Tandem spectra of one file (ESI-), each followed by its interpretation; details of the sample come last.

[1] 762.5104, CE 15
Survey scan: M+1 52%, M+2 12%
strong (>30%): 255.2336 [C16H31O2-] 327.2342 [C22H31O2-] 762.5104 [C43H73NO8P- (precursor)]
medium (5-30%): 256.2350 283.2438 [C21H31-] 284.2465 328.2371 452.2784 [C21H43NO7P-]
weak (<5%): 125.9558 140.0100 281.2535 301.2200 309.2230 453.2796
Call: [M-H]- of PE 16:0_22:6, C43H74NO8P (rule-based lipid annotation). Chain lengths come from the fragments; sn-positions and double-bond positions are open. Retention time: 11.2 min.

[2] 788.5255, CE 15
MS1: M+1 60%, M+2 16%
strong (>30%): 327.2351 788.5263 [C45H75NO8P- (precursor)]
medium (5-30%): 281.2484 [C18H33O2-] 283.2433 [C21H31-] 284.2492 328.2350 478.2934 [C23H45NO7P-]
weak (<5%): 140.0114 [C2H7NO4P-] 282.2525 283.2643 [C18H35O2-] 284.2703 329.2419 628.5674 728.5165
Call: Head-group and chain ions give phosphatidylethanolamine: PE 18:1_22:6, C45H76NO8P, [M-H]-. Retention time: 11.3 min.

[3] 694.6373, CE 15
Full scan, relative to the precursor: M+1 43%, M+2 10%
strong (>30%): 648.6309 [C42H82NO3- loss of CH2O2] 649.6352
medium (5-30%): 237.2234 [C16H29O-] 255.2282 255.2345 256.2360 391.2253 393.3907 566.5872 [C37H76NO2-] 649.1279 650.4512 650.6381 694.6328 [C43H84NO5- (precursor)]
weak (<5%): 392.3871
Call: Ion formula C43H84NO5-; adduct and structure open. Confidence 0.98. Retention time: 11.6 min.

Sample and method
Acquired on: Waters SYNAPT G2-S
